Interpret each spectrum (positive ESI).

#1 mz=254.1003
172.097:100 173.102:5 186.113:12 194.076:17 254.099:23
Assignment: C10H17NNaO5+; most likely C10H17NO5 as [M+Na]+. No structure assigned. Class: Carboxylic acids and derivatives. (p = 0.91). RT = 10.2 min.
Peak assignments: 172.097 C8H14NO3+ | 186.113 C9H16NO3+ | 254.099 C10H17NNaO5+ precursor
Chance of each structure for C10H17NO5 [M+Na]+: 0.42 2-[acetyl(2-acetyloxyethyl)amino]ethyl acetate, CC(=O)OCCN(CCOC(C)=O)C(C)=O | 0.04 (2-acetamido-3-acetyloxybutyl) acetate, CC(=O)NC(COC(C)=O)C(C)OC(C)=O | 0.03 CC(=O)OCC(COC(C)=O)N(C)C(C)=O (in silico) | 0.51 not listed

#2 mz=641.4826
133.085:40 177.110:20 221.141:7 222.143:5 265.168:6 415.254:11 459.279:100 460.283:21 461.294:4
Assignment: C33H69O11+; most likely C33H68O11 as [M+H]+. No structure assigned. Class: Organooxygen compounds. (p = 0.93). RT = 7.0 min.
Peak assignments: 133.085 C6H13O3+ | 415.254 C18H39O10+ | 459.279 C20H43O11+
Chance of each structure for C33H68O11 [M+H]+: 0.24 CCCCCCCCCCCC(C)OCCOCCOCCOCCOCCOCCOCCOCCOCCOCCO | 0.04 C13-Alcohol-10-ethoxylate, CCCCCCCCCCCCCOCCOCCOCCOCCOCCOCCOCCOCCOCCOCCO | 0.72 not listed

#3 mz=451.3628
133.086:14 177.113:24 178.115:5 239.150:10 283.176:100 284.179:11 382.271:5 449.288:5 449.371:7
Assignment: C24H51O7+; most likely C24H50O7 as [M+H]+. No structure assigned. (p = 0.99). RT = 6.4 min.
Peak assignments: 239.150 C10H23O6+ | 283.176 C12H27O7+
Chance of each structure for C24H50O7 [M+H]+: 0.30 Hexaethylene glycol monododecyl ether, CCCCCCCCCCCCOCCOCCOCCOCCOCCOCCO | 0.06 CCCCCCCCCCC(C)OCCOCCOCCOCCOCCOCCO (in silico) | 0.05 CC(C)CC(C)CC(CC(C)C)OCCOCCOCCOCCOCCOCCO | 0.59 not listed

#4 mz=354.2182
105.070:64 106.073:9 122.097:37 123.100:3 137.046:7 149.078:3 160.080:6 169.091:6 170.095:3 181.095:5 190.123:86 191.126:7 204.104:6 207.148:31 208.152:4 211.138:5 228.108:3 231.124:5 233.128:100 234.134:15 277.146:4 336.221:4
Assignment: C21H28N3O2+; most likely C21H27N3O2 as [M+H]+. No structure assigned. (p = 0.97). RT = 3.2 min.
Peak assignments: 105.070 C8H9+ | 122.097 C8H12N+ | 190.123 C12H16NO+ | 207.148 C12H19N2O+ | 233.128 C13H17N2O2+

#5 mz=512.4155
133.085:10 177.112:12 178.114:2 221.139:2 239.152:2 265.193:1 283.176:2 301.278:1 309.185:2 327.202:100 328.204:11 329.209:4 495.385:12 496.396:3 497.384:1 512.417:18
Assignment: C26H58NO8+; most likely C26H54O8 as [M+NH4]+. No structure assigned. (p = 0.95). RT = 6.4 min.
Peak assignments: 133.085 C6H13O3+ | 177.112 C8H17O4+ | 327.202 C14H31O8+ | 512.417 C26H58NO8+ precursor
Chance of each structure for C26H54O8 [M+NH4]+: 0.18 Dodecylheptaglycol, CCCCCCCCCCCCOCCOCCOCCOCCOCCOCCOCCO | 0.07 CCCCCCCCCCC(C)OCCOCCOCCOCCOCCOCCOCCO (in silico) | 0.06 CCCCCCCC(CCCC)OCCOCCOCCOCCOCCOCCOCCO | 0.69 not listed

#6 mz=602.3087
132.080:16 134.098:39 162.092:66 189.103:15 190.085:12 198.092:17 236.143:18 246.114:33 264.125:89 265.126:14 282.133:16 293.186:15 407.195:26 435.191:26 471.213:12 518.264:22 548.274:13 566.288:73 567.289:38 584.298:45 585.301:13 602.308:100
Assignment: Formula C30H38F3N7O3 ([M+H]+), rings plus double bonds: 14. No structure assigned. RT = 2.8 min.
Peak assignments: 132.080 C9H10N+ | 134.098 C6H13FNO+ | 293.186 C16H25N2O3+ | 548.274 C30H33F3N7+ | 566.288 C30H35F3N7O+ | 567.289 C30H37F2N6O3+ | 584.298 C30H37F3N7O2+ | 602.308 C30H39F3N7O3+ precursor

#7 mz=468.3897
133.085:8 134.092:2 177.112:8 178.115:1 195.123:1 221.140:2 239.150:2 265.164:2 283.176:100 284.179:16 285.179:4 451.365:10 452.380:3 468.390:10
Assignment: C24H54NO7+; most likely C24H50O7 as [M+NH4]+. No structure assigned. Class: Organooxygen compounds. (p = 0.95). RT = 6.4 min.
Peak assignments: 283.176 C12H27O7+ | 451.365 C24H51O7+ | 468.390 C24H54NO7+ precursor
Chance of each structure for C24H50O7 [M+NH4]+: 0.45 Hexaethylene glycol monododecyl ether, CCCCCCCCCCCCOCCOCCOCCOCCOCCOCCO | 0.04 CCCCCCCCCCC(C)OCCOCCOCCOCCOCCOCCO (in silico) | 0.03 CCCCCCCC(CCCC)OCCOCCOCCOCCOCCOCCO | 0.48 not listed

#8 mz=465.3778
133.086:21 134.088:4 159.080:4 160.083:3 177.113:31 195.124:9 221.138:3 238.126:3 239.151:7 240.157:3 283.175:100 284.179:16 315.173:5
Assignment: C25H53O7+; most likely C25H52O7 as [M+H]+. No structure assigned. (p = 0.98). RT = 7.1 min.
Peak assignments: 195.124 C8H19O5+ | 283.175 C12H27O7+
Chance of each structure for C25H52O7 [M+H]+: 0.08 CCCCCCCCCCCCCOCCOCCOCCOCCOCCOCCO | 0.04 CCCCCCCCC(CCCC)OCCOCCOCCOCCOCCOCCO | 0.04 CCCCCCCC(CCCCC)OCCOCCOCCOCCOCCOCCO | 0.03 CCCCCCCCCCCC(C)OCCOCCOCCOCCOCCOCCO (in silico) | 0.81 not listed

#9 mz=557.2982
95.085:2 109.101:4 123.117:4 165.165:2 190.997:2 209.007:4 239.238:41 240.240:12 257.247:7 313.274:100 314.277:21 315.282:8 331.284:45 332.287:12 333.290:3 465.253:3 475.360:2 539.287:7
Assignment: C25H49O11S+; most likely C25H48O11S as [M+H]+. No structure assigned. Class: Glycerolipids. (p = 0.99). RT = 5.0 min.
Peak assignments: 123.117 C9H15+ | 209.007 C9H5O6+ | 239.238 C16H31O+ | 257.247 C16H33O2+ | 313.274 C19H37O3+ | 331.284 C19H39O4+ | 539.287 C25H47O10S+

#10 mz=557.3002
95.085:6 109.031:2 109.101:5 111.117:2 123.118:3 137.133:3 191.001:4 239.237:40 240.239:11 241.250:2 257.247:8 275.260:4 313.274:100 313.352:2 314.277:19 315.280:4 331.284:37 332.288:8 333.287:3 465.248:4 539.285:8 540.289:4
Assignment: C25H49O11S+; most likely C25H48O11S as [M+H]+. No structure assigned. (p = 0.99). RT = 4.5 min.
Peak assignments: 95.085 C7H11+ | 109.101 C8H13+ | 239.237 C16H31O+ | 257.247 C16H33O2+ | 313.274 C19H37O3+ | 331.284 C19H39O4+ | 539.285 C25H47O10S+

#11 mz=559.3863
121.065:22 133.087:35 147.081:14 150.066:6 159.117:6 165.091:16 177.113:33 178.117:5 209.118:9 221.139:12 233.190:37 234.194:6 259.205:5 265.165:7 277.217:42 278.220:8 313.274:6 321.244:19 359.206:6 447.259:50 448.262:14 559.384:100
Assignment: C30H55O9+; most likely C30H54O9 as [M+H]+. No structure assigned. (p = 0.98). RT = 5.5 min.
Peak assignments: 121.065 C8H9O+ | 133.087 C6H13O3+ | 147.081 C10H11O+ | 159.117 C12H15+ | 165.091 C10H13O2+ | 177.113 C8H17O4+ | 209.118 C12H17O3+ | 221.139 C10H21O5+ | 233.190 C16H25O+ | 259.205 C18H27O+ | 265.165 C12H25O6+ | 277.217 C18H29O2+ | 313.274 C19H37O3+ | 321.244 C20H33O3+ | 359.206 C18H31O7+ | 447.259 C22H39O9+ | 559.384 C30H55O9+ precursor
Chance of each structure for C30H54O9 [M+H]+: 0.46 Anapoe-X-114, CC(C)(C)CC(C)(C)c1ccc(OCCOCCOCCOCCOCCOCCOCCOCCO)cc1 | 0.54 not listed

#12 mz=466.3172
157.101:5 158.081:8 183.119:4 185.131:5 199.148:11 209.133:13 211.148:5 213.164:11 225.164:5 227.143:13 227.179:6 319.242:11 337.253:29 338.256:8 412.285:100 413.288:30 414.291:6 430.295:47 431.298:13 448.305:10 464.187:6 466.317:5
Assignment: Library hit: glycocholic acid; C26H43NO6; [M+H]+; CC(CCC(O)=NCC(=O)O)C1CCC2C3C(O)CC4CC(O)CCC4(C)C3CC(O)C12C. RT = 3.0 min.
Peak assignments: 157.101 C12H13+ | 158.081 C7H12NO3+ (*C(C)CCC(O)=NCC(=O)O) | 185.131 C14H17+ | 199.148 C15H19+ | 209.133 C16H17+ | 211.148 C16H19+ | 213.164 C16H21+ | 225.164 C17H21+ | 227.143 C16H19O+ | 227.179 C17H23+ | 319.242 C24H31+ | 337.253 C24H33O+ | 412.285 C26H38NO3+ | 430.295 C26H40NO4+ | 448.305 C26H42NO5+ | 466.317 C26H44NO6+ precursor

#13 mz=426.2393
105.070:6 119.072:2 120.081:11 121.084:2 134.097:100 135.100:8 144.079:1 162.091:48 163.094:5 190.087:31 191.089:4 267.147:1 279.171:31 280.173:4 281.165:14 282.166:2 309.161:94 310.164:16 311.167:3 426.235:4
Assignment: C24H32N3O4+; most likely C24H31N3O4 as [M+H]+. No structure assigned. (p = 0.99). RT = 2.8 min.
Peak assignments: 105.070 C8H9+ | 120.081 C8H10N+ | 134.097 C9H12N+ | 162.091 C10H12NO+ | 190.087 C11H12NO2+ | 279.171 C15H23N2O3+ | 281.165 C18H21N2O+ | 309.161 C19H21N2O2+ | 426.235 C24H32N3O4+ precursor
Chance of each structure for C24H31N3O4 [M+H]+: 0.18 CC(C)C(NC(=O)C(Cc1ccccc1)N(C)C(=O)C(N)Cc1ccccc1)C(=O)O (in silico) | 0.82 not listed

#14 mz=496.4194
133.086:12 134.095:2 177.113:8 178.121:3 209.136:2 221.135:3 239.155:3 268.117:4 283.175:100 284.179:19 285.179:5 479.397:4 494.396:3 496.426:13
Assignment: C26H58NO7+; most likely C26H54O7 as [M+NH4]+. No structure assigned. (p = 0.97). RT = 7.7 min.
Peak assignments: 283.175 C12H27O7+ | 496.426 C26H58NO7+ precursor
Chance of each structure for C26H54O7 [M+NH4]+: 0.28 3,6,9,12,15,18-Hexaoxadotriacontan-1-ol, CCCCCCCCCCCCCCOCCOCCOCCOCCOCCOCCO | 0.05 CCCCCCCCCCCCC(C)OCCOCCOCCOCCOCCOCCO (in silico) | 0.67 not listed

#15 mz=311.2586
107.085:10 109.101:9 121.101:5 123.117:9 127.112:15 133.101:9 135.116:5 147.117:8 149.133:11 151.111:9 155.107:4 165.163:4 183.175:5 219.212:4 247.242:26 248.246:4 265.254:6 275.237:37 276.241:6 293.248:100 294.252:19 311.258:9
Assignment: Composition C19H35O3+; not identified further. (p = 1.00). RT = 4.8 min.
Peak assignments: 107.085 C8H11+ | 109.101 C8H13+ | 121.101 C9H13+ | 123.117 C9H15+ | 127.112 C8H15O+ | 133.101 C10H13+ | 135.116 C10H15+ | 147.117 C11H15+ | 149.133 C11H17+ | 151.111 C10H15O+ | 155.107 C9H15O2+ | 165.163 C12H21+ | 183.175 C12H23O+ | 247.242 C18H31+ | 265.254 C18H33O+ | 275.237 C19H31O+ | 293.248 C19H33O2+ | 311.258 C19H35O3+ precursor

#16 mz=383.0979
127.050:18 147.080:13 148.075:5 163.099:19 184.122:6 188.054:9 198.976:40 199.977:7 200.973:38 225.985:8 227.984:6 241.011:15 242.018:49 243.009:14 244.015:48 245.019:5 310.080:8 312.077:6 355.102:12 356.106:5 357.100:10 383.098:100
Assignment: C17H24BrN2O3+; most likely C17H23BrN2O3 as [M+H]+. No structure assigned. (p = 0.97). RT = 3.1 min.
Peak assignments: 127.050 C5H7N2O2+ | 147.080 C10H11O+ | 148.075 C9H10NO+ | 163.099 C10H13NO+• | 198.976 C8H8BrO+ | 225.985 C9H9BrNO+ | 241.011 C10H12BrNO+• | 242.018 C10H13BrNO+ | 310.080 C15H21BrNO+ | 355.102 C16H24BrN2O2+ | 383.098 C17H24BrN2O3+ precursor

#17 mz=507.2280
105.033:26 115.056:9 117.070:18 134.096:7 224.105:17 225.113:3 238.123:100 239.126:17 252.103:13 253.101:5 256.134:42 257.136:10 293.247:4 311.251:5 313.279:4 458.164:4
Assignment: Asperphenamate, C32H30N2O4, [M+H]+, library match (level 2). SMILES c1ccccc1C(=O)NC(COC(=O)C(Cc1ccccc1)NC(=O)c1ccccc1)Cc1ccccc1. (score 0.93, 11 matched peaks). RT = 5.2 min.
Peak assignments: 105.033 C7H5O+ benzoyl | 117.070 C9H9+ | 134.096 C9H12N+ | 224.105 C12H16O4+• | 225.113 C12H17O4+ | 238.123 C16H16NO+ (*CC(Cc1ccccc1)NC(=O)c1ccccc1) | 252.103 C16H14NO2+ | 253.101 C20H13+ | 256.134 C16H18NO2+

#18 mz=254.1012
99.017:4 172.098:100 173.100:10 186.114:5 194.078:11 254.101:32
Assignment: C10H17NNaO5+; most likely C10H17NO5 as [M+Na]+. No structure assigned. (p = 0.91). RT = 11.3 min.
Peak assignments: 172.098 C8H14NO3+ | 194.078 C8H13NNaO3+ | 254.101 C10H17NNaO5+ precursor
Chance of each structure for C10H17NO5 [M+Na]+: 0.42 2-[acetyl(2-acetyloxyethyl)amino]ethyl acetate, CC(=O)OCCN(CCOC(C)=O)C(C)=O | 0.04 (2-acetamido-3-acetyloxybutyl) acetate, CC(=O)NC(COC(C)=O)C(C)OC(C)=O | 0.03 CC(=O)OCC(COC(C)=O)N(C)C(C)=O (in silico) | 0.51 not listed

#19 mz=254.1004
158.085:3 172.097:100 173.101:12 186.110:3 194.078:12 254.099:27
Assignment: C10H17NNaO5+; most likely C10H17NO5 as [M+Na]+. No structure assigned. (p = 0.91). RT = 11.8 min.
Peak assignments: 172.097 C8H14NO3+ | 194.078 C8H13NNaO3+ | 254.099 C10H17NNaO5+ precursor
Chance of each structure for C10H17NO5 [M+Na]+: 0.42 2-[acetyl(2-acetyloxyethyl)amino]ethyl acetate, CC(=O)OCCN(CCOC(C)=O)C(C)=O | 0.04 (2-acetamido-3-acetyloxybutyl) acetate, CC(=O)NC(COC(C)=O)C(C)OC(C)=O | 0.03 CC(=O)OCC(COC(C)=O)N(C)C(C)=O (in silico) | 0.51 not listed

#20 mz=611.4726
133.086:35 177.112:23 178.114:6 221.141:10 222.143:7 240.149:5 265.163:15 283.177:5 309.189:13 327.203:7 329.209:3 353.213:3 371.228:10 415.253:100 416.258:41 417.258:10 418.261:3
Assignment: Composition C32H67O10+; not identified further. This ion alone may not settle the call. (p = 0.91). RT = 7.6 min.
Peak assignments: 133.086 C6H13O3+ | 177.112 C8H17O4+ | 265.163 C12H25O6+ | 309.189 C14H29O7+ | 327.203 C14H31O8+ | 371.228 C16H35O9+ | 415.253 C18H39O10+

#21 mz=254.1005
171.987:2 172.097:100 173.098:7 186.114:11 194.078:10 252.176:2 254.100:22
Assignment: C10H17NNaO5+; most likely C10H17NO5 as [M+Na]+. No structure assigned. (p = 0.91). RT = 11.8 min.
Peak assignments: 172.097 C8H14NO3+ | 186.114 C9H16NO3+ | 194.078 C8H13NNaO3+ | 254.100 C10H17NNaO5+ precursor
Chance of each structure for C10H17NO5 [M+Na]+: 0.42 2-[acetyl(2-acetyloxyethyl)amino]ethyl acetate, CC(=O)OCCN(CCOC(C)=O)C(C)=O | 0.04 (2-acetamido-3-acetyloxybutyl) acetate, CC(=O)NC(COC(C)=O)C(C)OC(C)=O | 0.03 CC(=O)OCC(COC(C)=O)N(C)C(C)=O (in silico) | 0.51 not listed

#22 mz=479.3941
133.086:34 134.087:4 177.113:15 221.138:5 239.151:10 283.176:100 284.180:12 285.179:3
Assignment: C26H55O7+; most likely C26H54O7 as [M+H]+. No structure assigned. (p = 0.93). RT = 7.8 min.
Peak assignments: 283.176 C12H27O7+
Chance of each structure for C26H54O7 [M+H]+: 0.12 CCCCCCCCCCCCC(C)OCCOCCOCCOCCOCCOCCO (in silico) | 0.12 3,6,9,12,15,18-Hexaoxadotriacontan-1-ol, CCCCCCCCCCCCCCOCCOCCOCCOCCOCCOCCO | 0.76 not listed

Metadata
Source: Cyanobacteria
Instrument: maXis
Data set: Cyanobacteria Plate 32 33 34
Accession: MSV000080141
